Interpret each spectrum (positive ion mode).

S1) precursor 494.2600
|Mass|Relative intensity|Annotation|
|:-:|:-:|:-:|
|209.1328|1000|C16H17+|
|126.0221|499|C2H8NO3S+|
|333.2214|277|C24H29O+|
|351.2323|208|C24H31O2+|
|476.2470|164|C26H38NO5S+ loss of H2O|
|210.1361|163||
|227.1438|105|C16H19O+|
|155.0857|95|C12H11+|
|315.2107|86|C24H27+|
|173.0963|83|C12H13O+|
|119.0857|80|C9H11+|
|334.2246|77||
|197.1327|75|C15H17+|
|81.0702|70|C6H9+|
|199.1484|67|C15H19+|
|95.0857|66|C7H11+|
|85.0650|62|C5H9O+|
|208.0641|58|C7H14NO4S+|
|352.2357|58||
|107.0856|57|C8H11+|
|157.1013|53|C12H13+|
|145.1014|52|C11H13+|
|183.1171|51|C14H15+|
|109.1014|49|C8H13+|
|477.2503|48||
|133.1013|47|C10H13+|
|275.1792|46||
|121.1012|45|C9H13+|
|171.1169|44|C13H15+|
|93.0700|44|C7H9+|
|215.1437|41|C15H19O+|
|75.0444|40||
|458.2359|40|C26H36NO4S+ loss of 2 H2O|
|223.1488|39|C17H19+|
|123.0807|37|C8H11O+|
|147.1169|37|C11H15+|
Annotation: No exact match. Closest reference: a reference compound, CC(CCC(=O)NCCS(=O)(=O)O)C1CCC2C3C=CC4CC(=O)CCC4(C)C3CC(O)C12C ([M+H]+ 496.2727), shifted by -2.0157 (-H2). So [M+H]+ of C26H39NO6S. Most simply two fewer hydrogens (one more ring or double bond), position undetermined. The formula is firmer than the structure. RT = 2.7 min

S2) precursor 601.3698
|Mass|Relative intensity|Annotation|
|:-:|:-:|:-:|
|299.1388|1000|C17H19N2O3+|
|372.2904|910|C24H38NO2+|
|354.2800|448||
|337.2526|393||
|373.2941|271||
|300.1424|239||
|161.1329|203|C12H17+|
|159.1171|168|C12H15+|
|319.2421|163|C24H31+|
|100.0758|158|C5H10NO+|
|285.1230|145|C16H17N2O3+|
|147.1169|129|C11H15+|
|390.3006|121|C24H40NO3+|
|303.1341|119|C16H19N2O4+|
|89.0599|109|C4H9O2+|
|355.2792|102||
|355.2715|98||
|173.1327|95|C13H17+|
|338.2563|92||
|185.1327|84|C14H17+|
|199.1483|83|C15H19+|
|81.0702|81|C6H9+|
|255.1129|80|C15H15N2O2+|
|95.0857|76|C7H11+|
|213.1640|75|C16H21+|
|133.1014|73|C10H13+|
|121.1014|71|C9H13+|
|109.1013|71|C8H13+|
|301.1180|69|C16H17N2O4+|
|107.0858|65|C8H11+|
|191.1068|65|C12H15O2+|
|105.0700|64|C8H9+|
|119.0858|63|C9H11+|
|133.0862|59|C6H13O3+|
|145.1018|59|C11H13+|
|243.1138|58|C14H15N2O2+|
Annotation: Likely formula C30H49NO10 ([M+NH4]+, ion C30H53N2O10+). RT = 2.7 min

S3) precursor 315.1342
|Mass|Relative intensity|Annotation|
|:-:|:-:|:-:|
|149.0600|1000|C9H9O2+|
|227.1183|203|C14H15N2O+ loss of C3H4O3|
|255.1131|112|C15H15N2O2+ loss of C2H4O2|
|287.1389|110|C16H19N2O3+ loss of CO|
|105.0337|102|C7H5O+|
|269.1286|100|C16H17N2O2+ loss of CH2O2|
|297.1230|73|C17H17N2O3+ loss of H2O|
|99.0442|72|C5H7O2+|
|135.1170|53|C10H15+|
|150.0635|42||
|122.0272|35||
|315.1337|32|C17H19N2O4+ precursor|
|109.0651|29||
|228.1221|29||
|105.0701|28||
|81.0701|28||
|97.0650|28||
|93.0701|27||
|85.0287|27||
|297.2231|27||
|253.1335|27||
|95.0857|26||
|107.0857|26||
|71.0496|25||
|159.1172|24||
|79.0546|23||
|256.1166|23||
|288.1426|21||
|270.1325|19||
|125.0598|19||
|133.1013|19||
|85.0651|17||
|111.0807|17||
|147.1172|16||
|119.0856|16||
|145.1014|15||
Annotation: Tentative composition C17H19N2O4+. RT = 2.6 min

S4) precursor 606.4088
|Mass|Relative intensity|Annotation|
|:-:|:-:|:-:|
|89.0599|1000|C4H9O2+|
|133.0861|432|C6H13O3+|
|131.1069|196|C7H15O2+|
|87.0807|154|C5H11O+|
|177.1126|119|C8H17O4+|
|87.0443|109|C4H7O2+|
|175.1334|80|C9H19O3+|
|117.0912|72|C6H13O2+|
|73.0652|64|C4H9O+|
|69.0704|60|C5H9+|
|90.0633|42||
|131.0706|27||
|81.0702|25||
|447.3478|25||
|134.0894|25||
|221.1389|24||
|73.0288|23||
|95.0858|22||
|59.0497|20||
|107.0706|19||
|93.0702|19||
|109.1014|18||
|175.0979|18||
|107.0858|17||
|119.0859|16||
|125.0959|15||
|132.1101|14||
|101.0599|14||
|151.0758|14||
|413.3055|13||
|85.0289|13||
|161.1177|12||
|395.2947|12||
|121.1014|12||
|123.0805|11||
|165.0915|11||
Annotation: Likely formula C27H56O13 ([M+NH4]+, ion C27H60NO13+). RT = 2.6 min.
Possible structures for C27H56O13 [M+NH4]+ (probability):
CCCOCCOCCOCCOCCOCCOCCOCCOCCOCCOCCOCCOCCO: 0.28
CC(C)OCCOCCOCCOCCOCCOCCOCCOCCOCCOCCOCCOCCO: 0.24
none of these: 0.48

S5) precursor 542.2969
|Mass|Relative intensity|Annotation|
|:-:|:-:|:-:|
|313.2159|1000|C21H29O2+|
|331.2270|757|C21H31O3+|
|295.2055|672|C21H27O+|
|349.2382|502|C21H33O4+|
|141.0184|456|C6H5O4+|
|314.2192|262||
|89.0600|211|C4H9O2+|
|253.1954|207|C19H25+|
|332.2302|184||
|111.0806|176|C7H11O+|
|271.2054|170|C19H27O+|
|95.0857|156|C7H11+|
|81.0702|149|C6H9+|
|107.0857|149|C8H11+|
|277.1953|146|C21H25+|
|109.1013|145|C8H13+|
|145.1014|142|C11H13+|
|296.2086|124||
|350.2420|121||
|133.1014|116|C10H13+|
|159.1171|116|C12H15+|
|147.1171|113|C11H15+|
|93.0701|113|C7H9+|
|85.0650|113|C5H9O+|
|135.1171|102|C10H15+|
|133.0862|97|C6H13O3+|
|121.1013|95|C9H13+|
|119.0857|93|C9H11+|
|157.1012|88|C12H13+|
|285.2215|88|C20H29O+|
|137.0962|86|C9H13O+|
|131.0856|85|C10H11+|
|171.1169|80|C13H15+|
|85.0288|79|C4H5O2+|
|125.0964|78|C8H13O+|
|127.1120|76|C8H15O+|
Annotation: Likely formula C27H40O10 ([M+NH4]+, ion C27H44NO10+). RT = 2.6 min.
Possible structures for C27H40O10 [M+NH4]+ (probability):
CC12CC(=O)C3C(CCC4CC(O)CCC43C)C1CCC2C(=O)COC1OC(C(=O)O)C(O)C(O)C1O: 0.25
CC12CC(=O)C3C(CCC4CC(OC5OC(C(=O)O)C(O)C(O)C5O)CCC43C)C1CCC2C(=O)CO: 0.15
none of these: 0.60

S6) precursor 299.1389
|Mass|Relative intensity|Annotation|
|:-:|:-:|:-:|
|299.1389|1000|C17H19N2O3+ precursor|
|271.1441|203|C16H19N2O2+ loss of CO|
|149.0600|68|C9H9O2+|
|284.1155|57|C16H16N2O3+•|
|225.1026|50|C14H13N2O+ loss of C3H6O2|
|212.1308|44|C14H16N2+•|
|240.1253|40|C15H16N2O+•|
|272.1474|40||
|254.1177|37|C16H16NO2+ loss of CH3NO|
|239.1178|35|C15H15N2O+ loss of C2H4O2|
|257.1288|32|C15H17N2O2+ loss of C2H2O|
|89.0600|32||
|211.1228|28|C14H15N2+ loss of C3H4O3|
|81.0702|26|C6H9+|
|85.0287|26|C4H5O2+|
|198.1152|26|C13H14N2+•|
|280.2147|22||
|95.0857|21|C7H11+|
|87.0442|17|C4H7O2+|
|226.1088|17||
|160.1204|16||
|111.0806|16|C7H11O+|
|282.1122|16|C17H16NO3+ loss of NH3|
|159.1171|16|C12H15+|
|105.0701|16|C8H9+|
|107.0857|15|C8H11+|
|117.0549|15|C5H9O3+|
|133.0863|15||
|105.0336|15|C7H5O+|
|145.1016|15|C11H13+|
|93.0701|13|C7H9+|
|238.1252|13||
|256.1194|13||
|71.0494|12|C4H7O+|
|97.0650|12|C6H9O+|
|283.1774|12||
Annotation: Tentative composition C17H19N2O3+. RT = 2.8 min

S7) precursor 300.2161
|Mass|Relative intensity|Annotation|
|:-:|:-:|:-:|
|85.0287|1000|C4H5O2+|
|149.0600|412|C9H9O2+|
|300.2168|388|C16H30NO4+ precursor|
|265.1435|378||
|139.1119|167|C9H15O+|
|99.0442|163|C5H7O2+|
|255.1130|158||
|241.1437|147|C13H21O4+ loss of C3H9N|
|81.0702|119|C6H9+|
|69.0703|118|C5H9+|
|111.1170|108|C8H15+|
|93.0700|107|C7H9+|
|60.0813|105|C3H10N+|
|247.1332|104||
|89.0599|103||
|95.0857|95|C7H11+|
|121.1013|90|C9H13+|
|283.2419|83||
|183.1022|81|C10H15O3+|
|266.1469|73||
|107.0858|64|C8H11+|
|105.0700|59|C8H9+|
|150.0633|59||
|137.0961|56|C9H13O+|
|85.0650|56|C5H9O+|
|159.1173|55|C12H15+|
|109.0650|51|C7H9O+|
|133.0860|51||
|105.0337|50|C7H5O+|
|133.1012|50|C10H13+|
|55.0548|48|C4H7+|
|205.1225|47|C13H17O2+ loss of C3H13NO2|
|123.0807|47|C8H11O+|
|145.1013|46|C11H13+|
|119.0856|46|C9H11+|
|125.0963|44|C8H13O+|
Annotation: Level 3: CAR 9:1 | C16H29NO4 | [M+H]+. RT = 2.6 min

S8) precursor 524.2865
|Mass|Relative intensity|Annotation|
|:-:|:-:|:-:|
|331.2270|1000|C21H31O3+|
|313.2159|615|C21H29O2+|
|332.2304|242||
|97.0650|213|C6H9O+|
|295.2055|165|C21H27O+|
|141.0184|152|C6H5O4+|
|109.0650|143|C7H9O+|
|314.2193|141||
|271.2057|80|C19H27O+|
|267.1745|46|C19H23O+|
|253.1952|41|C19H25+|
|296.2089|40||
|347.2220|39||
|89.0599|38||
|85.0651|29||
|269.1902|27||
|95.0857|25||
|123.0805|24||
|111.0806|24||
|171.1171|24||
|255.1745|24||
|83.0494|23||
|85.0286|23||
|145.1015|22||
|159.1170|22||
|107.0857|22||
|133.0860|21||
|277.1939|20||
|147.1170|20||
|211.1483|19||
|213.1638|19||
|229.1589|18||
|173.1327|18||
|81.0703|18||
|109.1014|17||
|133.1013|17||
Annotation: Likely formula C27H38O9 ([M+NH4]+, ion C27H42NO9+). Likely class: Steroids and steroid derivatives. RT = 2.6 min.
Possible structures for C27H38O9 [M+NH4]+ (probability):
11-Hydroxyprogesterone 11-glucuronide, CC(=O)C1CCC2C3CCC4=CC(=O)CCC4(C)C3C(OC3OC(C(=O)O)C(O)C(O)C3O)CC12C: 0.43
none of these: 0.57

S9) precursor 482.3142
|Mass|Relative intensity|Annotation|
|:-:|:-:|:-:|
|335.2372|1000|C24H31O+|
|410.2695|520|C26H36NO3+ loss of H8O4|
|428.2802|481|C26H38NO4+ loss of 3 H2O|
|317.2266|433|C24H29+|
|76.0397|425|C2H6NO2+|
|89.0599|317||
|336.2406|282||
|353.2483|268|C24H33O2+|
|158.0815|267|C7H12NO3+|
|209.1330|236|C16H17+|
|227.1436|220|C16H19O+|
|95.0857|212|C7H11+|
|133.0862|191||
|81.0702|182|C6H9+|
|429.2838|179||
|159.1170|178|C12H15+|
|126.0221|178||
|411.2734|169||
|211.1488|159|C16H19+|
|446.2910|156|C26H40NO5+ loss of 2 H2O|
|157.1015|154|C12H13+|
|235.1489|150|C18H19+|
|107.0857|145|C8H11+|
|253.1592|143|C18H21O+|
|199.1482|140|C15H19+|
|121.1013|136|C9H13+|
|147.1170|133|C11H15+|
|93.0700|131|C7H9+|
|119.0857|126|C9H11+|
|223.1489|123|C17H19+|
|133.1012|123|C10H13+|
|145.1015|123|C11H13+|
|85.0650|121|C5H9O+|
|255.1131|120||
|197.1328|120|C15H17+|
|109.1014|120|C8H13+|
Annotation: Likely formula C26H43NO7 ([M+H]+, ion C26H44NO7+). RT = 2.6 min

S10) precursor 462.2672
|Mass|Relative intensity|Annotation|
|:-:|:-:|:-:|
|126.0221|1000|C2H8NO3S+|
|337.2527|556|C24H33O+|
|462.2672|554|C26H40NO4S+ precursor|
|209.1328|330|C16H17+|
|95.0857|302|C7H11+|
|319.2422|298|C24H31+|
|227.1444|277|C16H19O+|
|159.1170|272|C12H15+|
|208.0642|261|C7H14NO4S+|
|107.0857|254|C8H11+|
|81.0702|235|C6H9+|
|199.1483|227|C15H19+|
|213.1641|210|C16H21+|
|133.1013|194|C10H13+|
|145.1013|181|C11H13+|
|109.1013|172|C8H13+|
|338.2561|169||
|141.0912|169||
|105.0700|167|C8H9+|
|121.1014|163|C9H13+|
|119.0858|160|C9H11+|
|93.0701|158|C7H9+|
|185.1326|149|C14H17+|
|97.0649|145||
|147.1170|144|C11H15+|
|227.1791|138|C17H23+|
|131.0857|136|C10H11+|
|123.0806|133||
|157.1014|131|C12H13+|
|171.1169|128|C13H15+|
|211.1484|126|C16H19+|
|85.0650|116|C5H9O+|
|225.1645|112|C17H21+|
|161.1328|110|C12H17+|
|109.0650|106||
|173.1326|105|C13H17+|
Annotation: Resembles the [M+H-2H2O]+ spectrum of (((7a,12b)-7,12-dihydroxy-24-oxocholan-24-yl)amino)ethanesulfonic acid (CC(CCC(=O)NCCS(=O)(=O)O)C1CCC2C3C(O)CC4CCCCC4(C)C3CC(O)C12C, m/z 464.2829); the precursor differs by -H2. Ion formula C26H40NO4S+. The link is tentative. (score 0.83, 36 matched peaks). RT = 2.8 min

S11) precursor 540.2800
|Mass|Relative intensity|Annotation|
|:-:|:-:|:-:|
|347.2223|1000|C21H31O4+|
|311.2002|730|C21H27O2+|
|329.2113|384|C21H29O3+|
|293.1898|287|C21H25O+|
|348.2258|267||
|148.0041|240||
|147.1170|236|C11H15+|
|181.0977|219||
|283.2056|196|C20H27O+|
|251.1799|187|C19H23+|
|312.2036|179||
|107.0857|173|C8H11+|
|95.0856|173|C7H11+|
|141.0184|171|C6H5O4+|
|269.1895|155|C19H25O+|
|81.0702|154|C6H9+|
|109.1014|151|C8H13+|
|137.0601|150|C8H9O2+|
|145.1013|149|C11H13+|
|93.0700|136|C7H9+|
|121.1014|129|C9H13+|
|85.0651|128|C5H9O+|
|133.1013|125|C10H13+|
|159.1171|121|C12H15+|
|85.0287|114|C4H5O2+|
|119.0858|108|C9H11+|
|165.0912|96|C10H13O2+|
|135.1169|95|C10H15+|
|275.1802|93|C21H23+|
|151.0757|92|C9H11O2+|
|125.0963|91|C8H13O+|
|89.0598|89|C4H9O2+|
|131.0855|87|C10H11+|
|157.1014|86|C12H13+|
|127.1118|86|C8H15O+|
|95.0494|86|C6H7O+|
Annotation: Likely formula C27H38O10 ([M+NH4]+, ion C27H42NO10+). RT = 2.7 min

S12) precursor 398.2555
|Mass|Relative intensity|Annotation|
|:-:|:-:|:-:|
|398.2547|1000|C21H36NO6+ precursor|
|81.0702|643|C6H9+|
|232.1183|635|C10H18NO5+|
|85.0287|633|C4H5O2+|
|255.2109|435|C19H27+|
|93.0700|315|C7H9+|
|109.1014|286|C8H13+|
|105.0701|276|C8H9+|
|159.1172|275|C12H15+|
|95.0857|274|C7H11+|
|107.0858|272|C8H11+|
|133.1013|272|C10H13+|
|89.0599|232||
|135.1171|231|C10H15+|
|60.0813|229|C3H10N+|
|145.1014|216|C11H13+|
|121.1013|214|C9H13+|
|147.1171|206|C11H15+|
|253.1953|206|C19H25+|
|125.0965|195|C8H13O+|
|99.0443|191|C5H7O2+|
|119.0858|185|C9H11+|
|85.0651|184|C5H9O+|
|173.1328|177|C13H17+|
|67.0547|168|C5H7+|
|59.0497|164|C3H7O+|
|91.0543|159|C7H7+|
|157.1013|153|C12H13+|
|121.0647|150|C8H9O+|
|149.1329|145|C11H17+|
|171.1169|144|C13H15+|
|155.1069|140|C9H15O2+|
|73.0288|139|C3H5O2+|
|69.0703|134|C5H9+|
|209.1167|133|C12H17O3+|
|161.1326|133|C12H17+|
Annotation: [M+H]+ of CAR 14:3;O2, C21H35NO6 (rule-based lipid annotation). RT = 2.7 min

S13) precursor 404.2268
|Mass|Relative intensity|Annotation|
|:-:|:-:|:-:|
|217.1232|1000|C14H17O2+|
|253.1434|737|C14H21O4+|
|235.1329|680||
|333.1698|499|C19H25O5+ loss of H9NO3|
|171.1169|470|C13H15+|
|387.2537|396||
|107.0857|396|C8H11+|
|125.0963|375|C8H13O+|
|95.0857|365|C7H11+|
|99.0442|352|C5H7O2+|
|351.1807|343|C19H27O6+ loss of 2 H2O + NH3|
|81.0702|321|C6H9+|
|189.1277|319|C13H17O+|
|123.0806|314|C8H11O+|
|85.0287|303|C4H5O2+|
|121.1014|301|C9H13+|
|351.2316|281||
|315.1589|277|C19H23O4+ loss of H11NO4|
|93.0701|274|C7H9+|
|83.0858|271|C6H11+|
|111.0806|265|C7H11O+|
|147.1170|264|C11H15+|
|97.0650|258|C6H9O+|
|213.1119|257|C11H17O4+|
|199.1120|256|C14H15O+|
|369.2419|247||
|133.1014|245|C10H13+|
|137.0599|241|C8H9O2+|
|193.1227|227|C12H17O2+|
|105.0701|224|C8H9+|
|121.0651|223|C8H9O+|
|207.1382|219|C13H19O2+|
|157.1013|219|C12H13+|
|145.1018|218|C11H13+|
|227.1262|217||
|109.1014|216|C8H13+|
Annotation: Likely formula C19H30O8 ([M+NH4]+, ion C19H34NO8+). RT = 2.8 min

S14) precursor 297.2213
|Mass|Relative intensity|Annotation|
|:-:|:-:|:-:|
|297.2211|1000|C21H29O+ precursor|
|159.1172|494|C12H15+|
|279.2109|490|C21H27+ loss of H2O|
|145.1014|289|C11H13+|
|147.1170|262|C11H15+|
|81.0702|235|C6H9+|
|157.1015|233|C12H13+|
|253.1952|232|C19H25+ loss of C2H4O|
|95.0857|186|C7H11+|
|239.1799|179|C18H23+ loss of C3H6O|
|171.1171|167|C13H15+|
|107.0857|165|C8H11+|
|197.1327|158|C15H17+|
|85.0651|157|C5H9O+|
|223.1486|155|C17H19+ loss of C4H10O|
|133.1014|148|C10H13+|
|131.0858|143|C10H11+|
|121.1014|140|C9H13+|
|155.0858|135|C12H11+|
|93.0701|130|C7H9+|
|105.0700|129|C8H9+|
|185.1328|125|C14H17+|
|280.2145|123||
|209.1333|121|C16H17+ loss of C5H12O|
|183.1171|117|C14H15+|
|187.1120|108|C13H15O+|
|169.1015|106|C13H13+|
|254.2010|106||
|109.1014|104|C8H13+|
|173.1327|103|C13H17+|
|119.0858|102|C9H11+|
|213.1640|100|C16H21+ loss of C5H8O|
|269.1902|93||
|143.0857|91|C11H11+|
|215.1437|85|C15H19O+ loss of C6H10|
|85.0287|83||
Annotation: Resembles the [M+H-H2O]+ spectrum of pregnenolone (CC(=O)C1CCC2C3CC=C4CC(O)CCC4(C)C3CCC12C, m/z 299.2369); the precursor differs by -H2. Ion formula C21H29O+. The formula is firmer than the structure. RT = 2.8 min

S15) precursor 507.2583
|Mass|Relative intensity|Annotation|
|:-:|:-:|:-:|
|331.2270|1000|C21H31O3+|
|313.2159|547|C21H29O2+|
|97.0650|428|C6H9O+|
|109.0650|323|C7H9O+|
|332.2302|240||
|295.2054|179|C21H27O+|
|314.2194|134||
|141.0184|115|C6H5O4+|
|271.2057|90|C19H27O+|
|86.0966|88||
|137.0599|65|C8H9O2+|
|253.1955|56|C19H25+|
|95.0856|54|C7H11+|
|123.0807|48|C8H11O+|
|261.1600|48||
|85.0651|48|C5H9O+|
|120.0810|47||
|267.1748|47|C19H23O+|
|171.1170|45|C13H15+|
|83.0494|41|C5H7O+|
|233.1655|40||
|269.1898|40||
|145.1013|40||
|81.0702|39||
|296.2093|38||
|255.1749|34||
|109.1013|34||
|111.0806|33||
|163.1485|33||
|121.1014|32||
|107.0856|32||
|159.1169|31||
|147.1169|30||
|119.0857|29||
|133.1013|29||
|93.0700|27||
Annotation: Likely formula C27H38O9 ([M+H]+, ion C27H39O9+). RT = 2.6 min.
Possible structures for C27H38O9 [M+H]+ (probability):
11-Hydroxyprogesterone 11-glucuronide, CC(=O)C1CCC2C3CCC4=CC(=O)CCC4(C)C3C(OC3OC(C(=O)O)C(O)C(O)C3O)CC12C: 0.26
none of these: 0.74

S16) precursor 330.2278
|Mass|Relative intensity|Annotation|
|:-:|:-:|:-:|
|85.0286|1000|C4H5O2+|
|330.2278|546|C17H32NO5+ precursor|
|145.0497|190|C6H9O4+|
|60.0813|126|C3H10N+|
|109.1013|74|C8H13+|
|313.2164|65||
|295.2045|58||
|144.1020|51|C7H14NO2+|
|95.0856|42|C7H11+|
|111.0806|42|C7H11O+|
|121.0650|41|C8H9O+|
|109.0650|41|C7H9O+|
|81.0701|40|C6H9+|
|149.0600|40||
|165.0551|40||
|86.0319|39||
|107.0858|38||
|97.0650|37||
|67.0547|37||
|105.0700|37||
|125.0962|31||
|93.0701|29||
|204.1235|27||
|121.1012|26||
|253.1949|26||
|133.1013|26||
|99.0443|25||
|85.0650|25||
|57.0341|24||
|123.0806|24||
|159.1169|23||
|171.1171|23||
|127.1119|22||
|145.1013|22||
|147.1171|21||
|211.1465|21||
Annotation: CAR 10:1;O, C17H31NO5, [M+H]+; acylcarnitine by its class-specific fragments. RT = 2.6 min

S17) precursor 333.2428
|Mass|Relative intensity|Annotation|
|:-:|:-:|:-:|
|297.2211|1000|C21H29O+ loss of 2 H2O|
|159.1171|812|C12H15+|
|279.2107|601|C21H27+ loss of 3 H2O|
|85.0650|375|C5H9O+|
|133.1014|362|C10H13+|
|145.1014|338|C11H13+|
|147.1170|322|C11H15+|
|157.1015|318|C12H13+|
|223.1486|274||
|149.0600|271|C9H9O2+|
|298.2246|265||
|209.1328|255||
|81.0702|237|C6H9+|
|95.0857|222|C7H11+|
|253.1952|211|C19H25+ loss of C2H8O3|
|197.1327|210||
|131.0857|193|C10H11+|
|111.0806|182|C7H11O+|
|171.1170|182|C13H15+|
|107.0856|179|C8H11+|
|315.2319|172|C21H31O2+ loss of H2O|
|201.1275|172|C14H17O+|
|121.1013|168|C9H13+|
|183.1170|166|C14H15+|
|119.0857|156|C9H11+|
|213.1641|152|C16H21+|
|239.1797|152|C18H23+ loss of C3H10O3|
|185.1327|150|C14H17+|
|280.2141|149||
|255.2106|139|C19H27+ loss of C2H6O3|
|255.1748|135|C18H23O+ loss of C3H10O2|
|173.1327|134|C13H17+|
|151.1120|127|C10H15O+|
|135.1169|126|C10H15+|
|109.1014|126|C8H13+|
|93.0700|122|C7H9+|
Annotation: The ion is C21H33O3+. RT = 2.6 min

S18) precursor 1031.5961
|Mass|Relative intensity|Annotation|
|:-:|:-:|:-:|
|462.2680|1000||
|337.2527|473||
|126.0221|369|C2H8NO3S+|
|319.2420|249||
|463.2709|249||
|480.2780|244||
|297.2211|212|C21H29O+|
|227.1436|168|C16H19O+|
|209.1331|154||
|208.0644|152|C7H14NO4S+|
|331.2270|147|C21H31O3+|
|299.1390|137|C17H19N2O3+|
|333.2427|133|C21H33O3+|
|315.2319|133|C21H31O2+|
|466.1987|107||
|338.2565|100||
|498.2890|100||
|199.1481|91|C15H19+|
|159.1172|88|C12H15+|
|213.1640|87|C16H21+|
|227.1785|72|C17H23+|
|481.2810|67||
|81.0702|64|C6H9+|
|81.0338|61|C5H5O+|
|313.2155|61|C21H29O2+|
|355.2635|59|C24H35O2+|
|145.1014|54|C11H13+|
|279.2107|53||
|95.0856|53|C7H11+|
|185.1327|52|C14H17+|
|320.2455|48||
|373.2751|47|C24H37O3+|
|107.0857|47|C8H11+|
|147.1173|46|C11H15+|
|295.2058|44||
|157.1019|44|C12H13+|
Annotation: The ion is C52H91N2O14S2+. RT = 2.8 min.
Possible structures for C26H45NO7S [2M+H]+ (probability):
taurohyocholic acid, CC(CCC(=O)NCCS(=O)(=O)O)C1CCC2C3C(O)C(O)C4CC(O)CCC4(C)C3CCC12C: 0.30
none of these: 0.70

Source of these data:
Source: Homo sapiens
Acquired on: Q Exactive
Method: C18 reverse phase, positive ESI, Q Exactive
Material: feces
Extract: ethanol-water (9:1)
Time: day 7
MassIVE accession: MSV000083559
